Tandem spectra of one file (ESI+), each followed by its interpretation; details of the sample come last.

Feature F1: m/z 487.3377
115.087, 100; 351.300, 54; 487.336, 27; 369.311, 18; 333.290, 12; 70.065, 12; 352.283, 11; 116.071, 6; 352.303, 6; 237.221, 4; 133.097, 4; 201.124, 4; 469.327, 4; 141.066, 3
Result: C25H47N2O7+; most likely C25H46N2O7 as [M+H]+. No structure assigned. Likely class: Carboxylic acids and derivatives. Confidence 0.99. It comes off at 610 s.
Fragment ions: 487.336 precursor; 369.311 C21H41N2O3+; 352.283 C21H38NO3+; 351.300 C21H39N2O2+; 333.290 C21H37N2O+; 237.221 C16H29O+; 133.097 C5H13N2O2+; 116.071 C5H10NO2+; 115.087 C5H11N2O+; 70.065 C4H8N+

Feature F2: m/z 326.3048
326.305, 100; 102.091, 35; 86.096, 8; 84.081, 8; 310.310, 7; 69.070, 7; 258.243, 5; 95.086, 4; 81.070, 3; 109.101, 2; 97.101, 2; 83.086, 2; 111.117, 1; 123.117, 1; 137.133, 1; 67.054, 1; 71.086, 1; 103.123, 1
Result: The ion is C20H40NO2+. Confidence 1.00. It comes off at 609 s.
Fragment ions: 326.305 precursor; 258.243 C15H32NO2+ (C5H8 lost); 111.117 C8H15+; 109.101 C8H13+; 102.091 C5H12NO+; 97.101 C7H13+; 95.086 C7H11+; 86.096 C5H12N+; 84.081 C5H10N+; 83.086 C6H11+; 81.070 C6H9+; 69.070 C5H9+

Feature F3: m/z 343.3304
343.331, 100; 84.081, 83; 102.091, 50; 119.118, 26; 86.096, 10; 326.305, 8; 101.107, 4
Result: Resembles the [M+H]+ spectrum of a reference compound (CCCCCCCCCCCCCCC(=O)NC(CCCCN)C(=O)O, m/z 371.3268); the precursor differs by -CO. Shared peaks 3, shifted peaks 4. Likely C20H42N2O2, observed as [M+H]+. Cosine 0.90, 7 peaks. It comes off at 611 s.
Fragment ions: 343.331 precursor; 119.118 C5H15N2O+; 102.091 C5H12NO+; 101.107 C5H13N2+; 84.081 C5H10N+

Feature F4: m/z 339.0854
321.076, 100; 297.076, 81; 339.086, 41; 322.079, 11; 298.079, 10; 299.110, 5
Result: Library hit: Rabelomycin; C19H14O6; [M+H]+; CC1(O)CC(=O)c2c(cc(O)c3c2C(=O)c2cccc(O)c2C3=O)C1. Belongs to Phenylpropanoids and polyketides > Angucyclines. It comes off at 632 s.
Fragment ions: 339.086 precursor; 321.076 C19H13O5+ (H2O lost); 297.076 C17H13O5+ (C2H2O lost)

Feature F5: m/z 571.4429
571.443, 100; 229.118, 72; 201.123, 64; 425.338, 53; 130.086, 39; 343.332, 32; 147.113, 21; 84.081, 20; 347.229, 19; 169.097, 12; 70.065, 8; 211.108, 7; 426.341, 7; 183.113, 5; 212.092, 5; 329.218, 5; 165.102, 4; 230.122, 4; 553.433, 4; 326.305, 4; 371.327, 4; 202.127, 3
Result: C30H59N4O6+; most likely C30H58N4O6 as [M+H]+. No structure assigned. Confidence 0.98. It comes off at 614 s.
Fragment ions: 571.443 precursor; 553.433 C30H57N4O5+ (H2O lost); 425.338 C24H45N2O4+; 371.327 C21H43N2O3+; 347.229 C15H31N4O5+; 343.332 C20H43N2O2+; 329.218 C15H29N4O4+; 326.305 C20H40NO2+; 229.118 C10H17N2O4+; 212.092 C10H14NO4+; 211.108 C10H15N2O3+; 201.123 C9H17N2O3+; 183.113 C9H15N2O2+; 169.097 C8H13N2O2+; 165.102 C9H13N2O+; 147.113 C6H15N2O2+; 130.086 C6H12NO2+; 84.081 C5H10N+; 70.065 C4H8N+

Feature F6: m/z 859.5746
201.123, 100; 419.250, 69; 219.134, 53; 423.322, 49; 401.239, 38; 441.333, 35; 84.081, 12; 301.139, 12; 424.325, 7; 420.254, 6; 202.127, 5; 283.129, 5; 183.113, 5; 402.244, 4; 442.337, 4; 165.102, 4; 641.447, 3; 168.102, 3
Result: No confident match or formula. It comes off at 618 s.

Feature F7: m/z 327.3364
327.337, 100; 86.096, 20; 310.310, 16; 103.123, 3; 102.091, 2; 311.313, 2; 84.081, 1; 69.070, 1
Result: palmitoylputrescine, CCCCCCCCCCCCCCCC(=O)NCCCCN or a close isomer (C20H42N2O, [M+H]+). Likely class: Fatty Acyls. Confidence 0.99. It comes off at 613 s.
Fragment ions: 327.337 precursor; 310.310 C20H40NO+ (NH3 lost); 103.123 C5H15N2+; 102.091 C5H12NO+; 86.096 C5H12N+; 84.081 C5H10N+; 69.070 C5H9+

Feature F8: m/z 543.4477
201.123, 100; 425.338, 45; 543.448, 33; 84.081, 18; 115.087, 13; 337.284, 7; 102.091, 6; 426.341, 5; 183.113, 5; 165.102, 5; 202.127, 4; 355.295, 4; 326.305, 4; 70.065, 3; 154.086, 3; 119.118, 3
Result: C29H59N4O5+; most likely C29H58N4O5 as [M+H]+. No structure assigned. Likely class: Fatty Acyls. Confidence 0.97. It comes off at 628 s.
Possible structures for C29H58N4O5 [M+H]+ (probability): CC(C)CCCCCCCCCCCC(=O)N(O)CCCCCNC(=O)CCC(=O)N(O)CCCCCN (in silico) 16%; CCCCCCCCCCCCCCC(=O)N(O)CCCCCNC(=O)CCC(=O)N(O)CCCCCN (in silico) 3%; other 81%
Fragment ions: 543.448 precursor; 425.338 C24H45N2O4+; 337.284 C20H37N2O2+; 201.123 C9H17N2O3+; 183.113 C9H15N2O2+; 165.102 C9H13N2O+; 115.087 C5H11N2O+; 102.091 C5H12NO+; 84.081 C5H10N+

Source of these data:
Sample origin: Micromonospora chokoriensis
Mass spectrometer: Q Exactive
Preparation in this study: Bligh and Dyer liquid-liquid extraction of agar-grown cultures; dried lower layer reconstituted in methanol; LC-MS/MS on Q Exactive.
Extract: Bligh and Dyer extraction, lower layer, methanol reconstituted
Medium: A1 agar
Method: Q Exactive
Project: Micromonospora DesFerrioxamines
